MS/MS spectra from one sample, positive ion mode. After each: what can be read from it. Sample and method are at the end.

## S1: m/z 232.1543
**INTENSE (above 50% of base peak)** 72.081 [C4H10N+] 85.028 [C4H5O2+]
**MODERATE (10-50%)** 60.081 [C3H10N+] 74.060 [C3H8NO+] 86.096 [C5H12N+] 173.081 [C8H13O4+] 232.154 [C11H22NO4+ precursor]
**FAINT (below 10%)** 70.065 [C4H8N+] 112.076 [C6H10NO+] 132.102 [C6H14NO2+]
Assignment: Fragments are those of a acylcarnitine. Mass fits CAR 4:0, C11H21NO4, as [M+H]+. Retention time: 50 s.

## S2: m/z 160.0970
**INTENSE (above 50% of base peak)** 98.060 [C5H8NO+] 142.086 [C7H12NO2+]
**MODERATE (10-50%)** 86.060 [C4H8NO+] 97.065 [C6H9O+] 124.076 [C7H10NO+] 125.060 [C7H9O2+] 143.070 [C7H11O3+] 160.097 [C7H14NO3+ precursor]
**FAINT (below 10%)** 99.055 143.089
Assignment: Likely formula C7H13NO3 ([M+H]+, ion C7H14NO3+). Class: Pyrrolidines. Retention time: 25 s.
Candidates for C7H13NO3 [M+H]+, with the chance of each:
- 1-(2,3-dihydroxypropyl)pyrrolidin-2-one, O=C1CCCN1CC(O)CO (in silico) (19%)
- not listed (81%)

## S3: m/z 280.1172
**INTENSE (above 50% of base peak)** 72.081 [C4H10N+] 84.081 [C5H10N+] 120.081 [C8H10N+]
**MODERATE (10-50%)** 70.065 [C4H8N+] 123.079 130.086 [C6H12NO2+] 132.066 [C5H10NO3+] 234.112 [C13H16NO3+] 262.107 [C14H16NO4+] 280.116 [C14H18NO5+ precursor]
Assignment: Ion formula C14H18NO5+; adduct and structure open. Class: Carboxylic acids and derivatives. Retention time: 34 s.

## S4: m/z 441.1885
**INTENSE (above 50% of base peak)** 120.081 [C8H10N+] 138.055 [C7H8NO2+] 166.086 [C9H12NO2+]
**MODERATE (10-50%)** 70.065 [C4H8N+] 126.055 [C6H8NO2+] 144.065 [C6H10NO3+] 168.065 [C8H10NO3+] 186.076 [C8H12NO4+] 276.107 [C11H18NO7+]
**FAINT (below 10%)** 84.081 [C5H10N+]
Assignment: Likely formula C20H28N2O9 ([M+H]+, ion C20H29N2O9+). Retention time: 32 s.

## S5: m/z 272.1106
**INTENSE (above 50% of base peak)** 70.065 [C4H8N+] 272.112 [C10H19NNaO6+ precursor]
**MODERATE (10-50%)** 114.066 116.071 [C5H10NO2+] 132.102 [C6H14NO2+] 152.071 [C8H10NO2+] 158.056 198.985 210.087 254.101
Assignment: Ion formula C10H19NNaO6+; adduct and structure open. Another ion of the same compound would help confirm this. Retention time: 19 s.

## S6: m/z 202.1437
**INTENSE (above 50% of base peak)** 86.097 [C5H12N+] 132.102 [C6H14NO2+] 156.138 [C9H18NO+]
**MODERATE (10-50%)** 70.065 [C4H8N+] 72.081 [C4H10N+] 157.134 202.144 [C10H20NO3+ precursor]
**FAINT (below 10%)** 142.123 [C8H16NO+] 157.143 184.097
Assignment: Likely formula C10H19NO3 ([M+H]+, ion C10H20NO3+). Class: Carboxylic acids and derivatives. Retention time: 33 s.

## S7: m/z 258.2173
**INTENSE (above 50% of base peak)** 100.076 [C5H10NO+] 128.107 [C7H14NO+] 258.217 [C13H28N3O2+ precursor]
**MODERATE (10-50%)** 114.091 [C6H12NO+]
**FAINT (below 10%)** 70.065 [C4H8N+] 72.081 [C4H10N+] 84.081 [C5H10N+] 86.097 [C5H12N+] 142.123 [C8H16NO+] 239.103
Assignment: Likely formula C13H27N3O2 ([M+H]+, ion C13H28N3O2+). Retention time: 34 s.
Candidates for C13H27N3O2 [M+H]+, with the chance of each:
- CCCC(=O)NCCCCNCCCNC(C)=O (in silico) (12%)
- CCCC(=O)NCCCNCCCCNC(C)=O (in silico) (7%)
- not listed (81%)

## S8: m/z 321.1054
**INTENSE (above 50% of base peak)** 261.084 [C11H14N2NaO4+] 321.106 [C13H18N2NaO6+ precursor]
**MODERATE (10-50%)** 84.081 [C5H10N+]
**FAINT (below 10%)** 70.065 [C4H8N+] 86.096 [C5H12N+] 110.071 116.071 [C5H10NO2+] 136.076 [C8H10NO+] 156.077 262.089
Assignment: Ion formula C13H18N2NaO6+; adduct and structure open. Another ion of the same compound would help confirm this. Retention time: 51 s.

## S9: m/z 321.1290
**INTENSE (above 50% of base peak)** 84.081 [C5H10N+] 126.055 [C6H8NO2+] 130.086 [C6H12NO2+]
**MODERATE (10-50%)** 84.044 [C4H6NO+] 147.113 [C6H15N2O2+] 158.081 [C7H12NO3+] 178.071 [C6H12NO5+] 204.086 [C8H14NO5+] 303.118 [C12H19N2O7+] 321.128 [C12H21N2O8+ precursor]
Assignment: Likely formula C12H20N2O8 ([M+H]+, ion C12H21N2O8+). Retention time: 21 s.

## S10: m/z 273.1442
**INTENSE (above 50% of base peak)** 273.145 [C12H21N2O5+ precursor]
**MODERATE (10-50%)** 70.065 [C4H8N+] 72.081 [C4H10N+] 84.081 [C5H10N+] 86.097 [C5H12N+] 98.060 [C5H8NO+] 116.071 [C5H10NO2+] 219.113 [C12H15N2O2+] 237.123 [C12H17N2O3+] 255.134 [C12H19N2O4+]
Assignment: Likely formula C12H20N2O5 ([M+H]+, ion C12H21N2O5+). Class: Carboxylic acids and derivatives. Retention time: 28 s.
Candidates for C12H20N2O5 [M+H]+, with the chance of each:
- NC(CCCCC(=O)O)C(=O)N1CCCC1C(=O)O (11%)
- not listed (89%)

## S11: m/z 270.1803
**INTENSE (above 50% of base peak)** 110.071 [C5H8N3+] 270.181 [C13H24N3O3+ precursor]
**MODERATE (10-50%)** 153.041 156.077 [C6H10N3O2+] 224.176 [C12H22N3O+]
**FAINT (below 10%)** 70.065 [C4H8N+] 95.060 [C5H7N2+] 122.024 138.019 254.029
Assignment: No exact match. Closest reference: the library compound, CCCCCCCCC(=O)NC(Cc1c[nH]cn1)C(=O)O ([M+H]+ 296.1969), shifted by -26.0157 (-C2H2). Formula C13H23N3O3, [M+H]+. Treat the relationship as a lead only. Retention time: 34 s.

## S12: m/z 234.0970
**INTENSE (above 50% of base peak)** 72.081 [C4H10N+] 104.107 [C5H14NO+]
**MODERATE (10-50%)** 60.045 [C2H6NO+] 74.060 [C3H8NO+] 84.081 [C5H10N+] 126.091 [C7H12NO+] 128.070 [C6H10NO2+] 170.081 [C8H12NO3+] 216.086 [C9H14NO5+] 234.097 [C9H16NO6+ precursor]
Assignment: Likely formula C9H15NO6 ([M+H]+, ion C9H16NO6+). Retention time: 19 s.

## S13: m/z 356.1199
**INTENSE (above 50% of base peak)** 178.072 [C7H8N5O+] 224.078 [C8H10N5O3+]
**MODERATE (10-50%)** 84.081 [C5H10N+] 120.081 [C8H10N+] 225.081
**FAINT (below 10%)** 70.065 [C4H8N+] 114.066 [C4H8N3O+] 144.102 [C7H14NO2+] 166.086 [C9H12NO2+] 179.076
Assignment: Likely formula C13H17N5O7 ([M+H]+, ion C13H18N5O7+). Class: Purine nucleosides. Retention time: 30 s.
Candidates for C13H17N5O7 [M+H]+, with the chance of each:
- CC(Nc1nc(O)c2ncn(C3OC(CO)C(O)C3O)c2n1)C(=O)O (39%)
- CC(C(=O)O)C12N=CN(C3OC(CO)C(O)C3O)C1=NC(=N)NC2=O (4%)
- not listed (57%)

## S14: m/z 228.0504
**INTENSE (above 50% of base peak)** 139.039 [C7H7O3+] 228.050 [C9H10NO6+ precursor]
**MODERATE (10-50%)** 84.044 [C4H6NO+] 110.060 [C6H8NO+] 111.044 [C6H7O2+] 138.055 [C7H8NO2+] 154.050 [C7H8NO3+] 168.029 [C7H6NO4+] 182.045 [C8H8NO4+] 200.055 [C8H10NO5+]
Assignment: Likely formula C9H9NO6 ([M+H]+, ion C9H10NO6+). Retention time: 33 s.

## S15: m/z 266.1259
**INTENSE (above 50% of base peak)** 150.078 [C6H8N5+]
**MODERATE (10-50%)** 120.044 [C7H6NO+] 122.071 [C6H8N3+]
**FAINT (below 10%)** 84.081 99.044 [C5H7O2+] 117.055 [C5H9O3+] 120.081 [C8H10N+] 144.048 151.082 266.124 [C11H16N5O3+ precursor]
Assignment: Likely formula C11H15N5O3 ([M+H]+, ion C11H16N5O3+). Retention time: 31 s.

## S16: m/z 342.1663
**INTENSE (above 50% of base peak)** 70.065 [C4H8N+] 84.081 [C5H10N+] 116.071 [C5H10NO2+]
**MODERATE (10-50%)** 72.081 [C4H10N+] 86.097 [C5H12N+] 110.071 [C5H8N3+] 129.102 [C6H13N2O+] 166.061 [C7H8N3O2+] 266.066 342.162 [C15H24N3O6+ precursor]
Assignment: Likely formula C15H23N3O6 ([M+H]+, ion C15H24N3O6+). Retention time: 29 s.
Candidates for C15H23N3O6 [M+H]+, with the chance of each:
- Glu-Pro-Pro, NC(CCC(=O)O)C(=O)N1CCCC1C(=O)N1CCCC1C(=O)O (10%)
- not listed (90%)

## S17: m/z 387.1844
**INTENSE (above 50% of base peak)** 70.065 [C4H8N+] 215.139 [C10H19N2O3+]
**MODERATE (10-50%)** 72.081 [C4H10N+] 84.081 [C5H10N+] 86.097 [C5H12N+] 114.066 [C4H8N3O+] 116.071 [C5H10NO2+] 224.104 [C10H14N3O3+]
**FAINT (below 10%)** 173.092 [C7H13N2O3+] 252.098 [C11H14N3O4+]
Assignment: Likely formula C16H26N4O7 ([M+H]+, ion C16H27N4O7+). Retention time: 42 s.
Candidates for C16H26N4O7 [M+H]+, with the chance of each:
- CC(C)C(NC(=O)C1CCCN1C(=O)CNC(=O)C(N)CC(=O)O)C(=O)O (in silico) (19%)
- not listed (81%)

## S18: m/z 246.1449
**INTENSE (above 50% of base peak)** 86.096 [C5H12N+] 87.055 [C3H7N2O+] 141.102 [C7H13N2O+] 166.086 [C9H12NO2+] 187.108 [C8H15N2O3+] 212.092
**MODERATE (10-50%)** 110.024 [C5H4NO2+] 132.102 [C6H14NO2+] 200.140 [C9H18N3O2+] 229.118 [C10H17N2O4+]
Assignment: Likely formula C10H19N3O4 ([M+H]+, ion C10H20N3O4+). Retention time: 36 s.
Candidates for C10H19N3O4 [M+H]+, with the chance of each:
- Asparaginyl-Isoleucine, CCC(C)C(NC(=O)C(N)CC(N)=O)C(=O)O (18%)
- Asn-Leu, CC(C)CC(NC(=O)C(N)CC(N)=O)C(=O)O (4%)
- not listed (78%)

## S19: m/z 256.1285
**INTENSE (above 50% of base peak)** 155.081 [C7H11N2O2+]
**MODERATE (10-50%)** 84.081 [C5H10N+] 114.055 [C5H8NO2+] 196.072 [C8H10N3O3+] 256.128 [C11H18N3O4+ precursor]
**FAINT (below 10%)** 97.076 [C5H9N2+] 110.071 [C5H8N3+] 124.039 [C6H6NO2+] 127.050 [C5H7N2O2+] 156.086
Assignment: Ion formula C11H18N3O4+; adduct and structure open. Class: Carboxylic acids and derivatives. Retention time: 20 s.

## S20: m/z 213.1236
**INTENSE (above 50% of base peak)** 123.092 [C7H11N2+] 213.123 [C10H17N2O3+ precursor]
**MODERATE (10-50%)** 109.076 [C6H9N2+] 124.087 173.042
**FAINT (below 10%)** 70.065 [C4H8N+] 84.081 [C5H10N+] 110.071 166.098 170.092
Assignment: Ion formula C10H17N2O3+; adduct and structure open. Retention time: 16 s.
Candidates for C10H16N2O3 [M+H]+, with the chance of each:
- Pro-Pro, O=C(O)C1CCCN1C(=O)C1CCCN1 (24%)
- not listed (76%)

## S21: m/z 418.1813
**INTENSE (above 50% of base peak)** 84.081 [C5H10N+]
**MODERATE (10-50%)** 70.065 [C4H8N+] 72.081 [C4H10N+] 86.097 [C5H12N+] 116.071 [C5H10NO2+] 129.102 [C6H13N2O+] 212.091 [C10H14NO4+] 240.086 [C11H14NO5+] 244.165 [C11H22N3O3+] 418.182 [C17H28N3O9+ precursor]
Assignment: Likely formula C17H27N3O9 ([M+H]+, ion C17H28N3O9+). Retention time: 29 s.

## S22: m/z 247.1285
**INTENSE (above 50% of base peak)** 86.097 [C5H12N+] 132.102 [C6H14NO2+]
**MODERATE (10-50%)** 70.029 [C3H4NO+] 70.065 [C4H8N+] 87.055 [C3H7N2O+] 201.123 [C9H17N2O3+] 247.129 [C10H19N2O5+ precursor]
**FAINT (below 10%)** 74.024 [C2H4NO2+] 115.050 [C4H7N2O2+] 155.118 [C8H15N2O+]
Assignment: Likely formula C10H18N2O5 ([M+H]+, ion C10H19N2O5+). Retention time: 47 s.
Candidates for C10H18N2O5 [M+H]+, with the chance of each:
- beta-Aspartylleucine, CC(C)CC(NC(=O)CC(N)C(=O)O)C(=O)O (43%)
- Asp-Ile, CCC(C)C(NC(=O)C(N)CC(=O)O)C(=O)O (3%)
- not listed (54%)

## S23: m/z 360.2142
**INTENSE (above 50% of base peak)** 86.097 [C5H12N+] 185.165 [C10H21N2O+]
**MODERATE (10-50%)** 72.081 [C4H10N+] 84.081 [C5H10N+] 129.102 [C6H13N2O+] 148.060 [C5H10NO4+] 213.160 [C11H21N2O2+]
**FAINT (below 10%)** 70.065 [C4H8N+] 186.168 247.128 [C10H19N2O5+]
Assignment: Likely formula C16H29N3O6 ([M+H]+, ion C16H30N3O6+). Retention time: 40 s.
Candidates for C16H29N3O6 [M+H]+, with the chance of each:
- Leu-Val-Glu, CC(C)CC(N)C(=O)NC(C(=O)NC(CCC(=O)O)C(=O)O)C(C)C (8%)
- Val-Leu-Glu, CC(C)CC(NC(=O)C(N)C(C)C)C(=O)NC(CCC(=O)O)C(=O)O (6%)
- not listed (86%)

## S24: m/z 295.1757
**INTENSE (above 50% of base peak)** 70.065 [C4H8N+] 295.175 [C14H23N4O3+ precursor]
**MODERATE (10-50%)** 84.081 [C5H10N+] 107.049 [C7H7O+] 112.087 [C5H10N3+] 113.071 [C5H9N2O+] 218.118 [C13H16NO2+] 277.165 [C14H21N4O2+]
**FAINT (below 10%)** 206.117 [C12H16NO2+] 261.123
Assignment: Best ion formula, uncertain: C14H23N4O3+. Another ion of the same compound would help confirm this. Retention time: 47 s.

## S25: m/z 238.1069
**INTENSE (above 50% of base peak)** 132.081 [C9H10N+] 192.102 [C11H14NO2+]
**MODERATE (10-50%)** 72.081 [C4H10N+] 84.081 [C5H10N+] 120.081 [C8H10N+] 174.091 [C11H12NO+] 178.086 [C10H12NO2+] 193.106 219.113 238.107 [C12H16NO4+ precursor]
Assignment: Likely formula C12H15NO4 ([M+H]+, ion C12H16NO4+). Retention time: 38 s.
Candidates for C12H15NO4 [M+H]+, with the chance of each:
- 2-[(2-methoxyacetyl)amino]-3-phenylpropanoic acid, COCC(=O)NC(Cc1ccccc1)C(=O)O (10%)
- 2-(2-carboxyethylamino)-3-phenylpropanoic acid, O=C(O)CCNC(Cc1ccccc1)C(=O)O (in silico) (5%)
- not listed (85%)

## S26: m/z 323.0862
**INTENSE (above 50% of base peak)** 60.056 146.060 [C9H8NO+] 172.039 [C10H6NO2+] 190.050 [C10H8NO3+] 305.076 [C14H13N2O6+]
**MODERATE (10-50%)** 70.065 [C4H8N+] 84.081 [C5H10N+] 86.097 127.087 [C6H11N2O+] 144.044 [C9H6NO+]
Assignment: Ion formula C14H15N2O7+; adduct and structure open. Another ion of the same compound would help confirm this. Retention time: 42 s.

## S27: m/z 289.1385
**INTENSE (above 50% of base peak)** 289.139 [C12H21N2O6+ precursor]
**MODERATE (10-50%)** 70.065 [C4H8N+] 116.071 [C5H10NO2+] 175.086 [C10H11N2O+] 217.097 [C12H13N2O2+] 235.108 [C12H15N2O3+] 253.118 [C12H17N2O4+] 271.129 [C12H19N2O5+]
**FAINT (below 10%)** 189.102 [C11H13N2O+] 254.101 [C12H16NO5+]
Assignment: Likely formula C12H20N2O6 ([M+H]+, ion C12H21N2O6+). Retention time: 22 s.
Candidates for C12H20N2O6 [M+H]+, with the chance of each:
- 4-[6-(2,3,4-trihydroxybutyl)pyrazin-2-yl]butane-1,2,3-triol, OCC(O)C(O)Cc1cncc(CC(O)C(O)CO)n1 (9%)
- 4-[5-(2,3,4-trihydroxybutyl)pyrazin-2-yl]butane-1,2,3-triol, OCC(O)C(O)Cc1cnc(CC(O)C(O)CO)cn1 (in silico) (8%)
- 1-[5-(3,4-dihydroxybutyl)pyrazin-2-yl]butane-1,2,3,4-tetrol, OCC(O)CCc1cnc(C(O)C(O)C(O)CO)cn1 (4%)
- not listed (79%)

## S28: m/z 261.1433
**INTENSE (above 50% of base peak)** 84.044 [C4H6NO+] 86.096 [C5H12N+] 132.102 [C6H14NO2+] 197.128 [C10H17N2O2+] 243.134 [C11H19N2O4+]
**MODERATE (10-50%)** 70.065 [C4H8N+] 84.081 [C5H10N+] 102.055 [C4H8NO2+] 198.132 242.150
Assignment: Likely formula C11H20N2O5 ([M+H]+, ion C11H21N2O5+). Class: Carboxylic acids and derivatives. Retention time: 41 s.
Candidates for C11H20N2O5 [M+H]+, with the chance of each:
- glutamylisoleucine, CCC(C)C(NC(=O)C(N)CCC(=O)O)C(=O)O (43%)
- Glu-Leu, CC(C)CC(NC(=O)C(N)CCC(=O)O)C(=O)O (3%)
- gamma-Glu-Ile, CCC(C)C(NC(=O)CCC(N)C(=O)O)C(=O)O (3%)
- not listed (51%)

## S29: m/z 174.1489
**INTENSE (above 50% of base peak)** 174.149 [C9H20NO2+ precursor]
**MODERATE (10-50%)** 60.081 [C3H10N+]
**FAINT (below 10%)** 58.066 [C3H8N+] 59.073 69.070 [C5H9+] 72.081 [C4H10N+] 73.065 [C4H9O+] 86.097 [C5H12N+] 128.071 155.070
Assignment: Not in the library, but it fragments like Valine betaine (CC(C)C(C(=O)[O-])[N+](C)(C)C) offset by +14.0157 = +CH2. Likely C9H19NO2, observed as [M+H]+. The link is tentative. Retention time: 27 s.

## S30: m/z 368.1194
**INTENSE (above 50% of base peak)** 252.073 [C9H10N5O4+]
**MODERATE (10-50%)** 70.065 [C4H8N+] 162.078 [C7H8N5+] 224.103 [C10H14N3O3+] 253.075
**FAINT (below 10%)** 117.055 [C5H9O3+] 136.062 [C5H6N5+] 192.051 [C7H6N5O2+] 206.067 [C8H8N5O2+] 234.062 [C9H8N5O3+]
Assignment: Likely formula C14H17N5O7 ([M+H]+, ion C14H18N5O7+). Retention time: 46 s.
Candidates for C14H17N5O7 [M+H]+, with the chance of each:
- O=C(O)CC(Nc1ncnc2c1ncn2C1CC(O)C(CO)O1)C(=O)O (in silico) (21%)
- not listed (79%)

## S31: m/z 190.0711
**INTENSE (above 50% of base peak)** 130.050 [C5H8NO3+ (piece *CC(NC(C)=O)C(=O)O)]
**MODERATE (10-50%)** 84.044 [C4H6NO+] 102.055 [C4H8NO2+] 144.102 148.060 [C5H10NO4+]
**FAINT (below 10%)** 72.081 [C4H10N+] 98.096 118.086 [C5H12NO2+] 131.053 144.065 [C6H10NO3+]
Assignment: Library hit: N-acetyl-dl-glutamic acid; C7H11NO5; [M+H]+; CC(=O)NC(CCC(=O)O)C(=O)O. Retention time: 23 s.

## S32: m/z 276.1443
**INTENSE (above 50% of base peak)** 138.055 [C7H8NO2+]
**MODERATE (10-50%)** 70.065 [C4H8N+] 85.028 [C4H5O2+] 86.096 [C5H12N+] 126.055 [C6H8NO2+] 143.118 144.065 [C6H10NO3+] 159.028 [C6H7O5+] 168.065 276.143 [C12H22NO6+ precursor]
Assignment: Ion formula C12H22NO6+; adduct and structure open. Retention time: 26 s.
Candidates, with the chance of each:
- CC(=O)NC1C(OC2CCC2)OC(CO)C(O)C1O as [M+H]+ (17%)
- CC(C)CC(NC(C=O)C(O)C(O)C(O)CO)C(=O)O as [M+H-H2O]+ (9%)
- not listed (74%)

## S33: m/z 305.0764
**INTENSE (above 50% of base peak)** 172.039 [C10H6NO2+] 190.050 [C10H8NO3+] 305.076 [C14H13N2O6+ precursor]
**MODERATE (10-50%)** 84.081 86.097 116.049 [C8H6N+] 144.044 [C9H6NO+] 199.050 [C11H7N2O2+] 201.124 215.082 [C12H11N2O2+]
Assignment: Ion formula C14H13N2O6+; adduct and structure open. Retention time: 39 s.

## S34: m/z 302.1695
**INTENSE (above 50% of base peak)** 132.065 [C5H10NO3+]
**MODERATE (10-50%)** 72.081 [C4H10N+] 84.081 [C5H10N+] 86.060 [C4H8NO+] 86.097 [C5H12N+] 102.091 [C5H12NO+] 143.118 [C7H15N2O+] 219.969
**FAINT (below 10%)** 114.066 [C4H8N3O+] 116.071 [C5H10NO2+]
Assignment: Likely formula C13H23N3O5 ([M+H]+, ion C13H24N3O5+). Class: Carboxylic acids and derivatives. Retention time: 44 s.
Candidates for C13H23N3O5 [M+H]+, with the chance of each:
- CC(C)CC(NC(=O)CN)C(=O)N1CC(O)CC1C(=O)O (26%)
- CCC(C)C(NC(=O)CN)C(=O)N1CC(O)CC1C(=O)O (in silico) (6%)
- not listed (68%)

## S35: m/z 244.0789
**INTENSE (above 50% of base peak)** 244.079 [C8H15NNaO6+ precursor]
**MODERATE (10-50%)** 100.076 [C5H10NO+] 226.069 [C8H13NNaO5+]
**FAINT (below 10%)** 70.065 [C4H8N+] 84.081 [C5H10N+] 112.050 114.091 [C6H12NO+] 132.102 [C6H14NO2+] 153.102 203.053 [C6H12NaO6+]
Assignment: Likely formula C8H15NO6 ([M+Na]+, ion C8H15NNaO6+). Retention time: 17 s.
Candidates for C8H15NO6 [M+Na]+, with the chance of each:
- N-acetylglucosamine, CC(=O)NC1C(O)OC(CO)C(O)C1O (18%)
- N-Acetyl-D-Mannosamine, CC(=O)NC(C=O)C(O)C(O)C(O)CO (10%)
- not listed (72%)

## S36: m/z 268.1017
**INTENSE (above 50% of base peak)** 136.062 [C5H6N5+] 137.046 [C5H5N4O+] 152.057 [C5H6N5O+]
**MODERATE (10-50%)** 84.081 [C5H10N+] 110.071 [C5H8N3+] 140.071 [C7H10NO2+] 150.055 [C8H8NO2+] 197.056 [C8H9N2O4+]
**FAINT (below 10%)** 86.097 130.086 [C6H12NO2+]
Assignment: Likely formula C10H13N5O4 ([M+H]+, ion C10H14N5O4+). Retention time: 24 s.
Candidates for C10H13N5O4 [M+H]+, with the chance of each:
- 2'-Deoxyguanosine, N=c1nc(O)c2ncn(C3CC(O)C(CO)O3)c2[nH]1 (14%)
- not listed (86%)

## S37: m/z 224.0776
**INTENSE (above 50% of base peak)** 178.072 [C7H8N5O+]
**MODERATE (10-50%)** 108.044 [C6H6NO+] 162.055 224.078 [C8H10N5O3+ precursor]
**FAINT (below 10%)** 80.050 153.041 178.050 179.075 206.045 206.067
Assignment: Likely formula C8H9N5O3 ([M+H]+, ion C8H10N5O3+). Retention time: 28 s.
Candidates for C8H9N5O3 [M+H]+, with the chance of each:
- 2-[(6-oxo-1,7-dihydropurin-2-yl)amino]propanoic acid, CC(Nc1nc2nc[nH]c2c(=O)[nH]1)C(=O)O (43%)
- N2-Carboxyethyl-guanine, O=C(O)CCNc1nc2nc[nH]c2c(=O)[nH]1 (24%)
- not listed (33%)

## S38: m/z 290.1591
**INTENSE (above 50% of base peak)** 85.029 [C4H5O2+] 111.044 [C6H7O2+] 143.118 290.159 [C13H24NO6+ precursor]
**MODERATE (10-50%)** 60.081 [C3H10N+] 84.081 [C5H10N+] 86.096 [C5H12N+] 129.055 [C6H9O3+] 213.076 [C10H13O5+] 231.086 [C10H15O6+]
Assignment: CAR 6:1;O2, C13H23NO6, [M+H]+; acylcarnitine by its class-specific fragments. Only the carbons, unsaturation and extra oxygens of the chain are known. Retention time: 34 s.

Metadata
Sample origin: Mus musculus
Acquired on: Q Exactive
Preparation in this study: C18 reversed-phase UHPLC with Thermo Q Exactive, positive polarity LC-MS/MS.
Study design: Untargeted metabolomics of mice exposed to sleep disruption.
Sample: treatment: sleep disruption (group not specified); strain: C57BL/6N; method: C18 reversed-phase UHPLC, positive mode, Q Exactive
Title: ONR MouseStudy
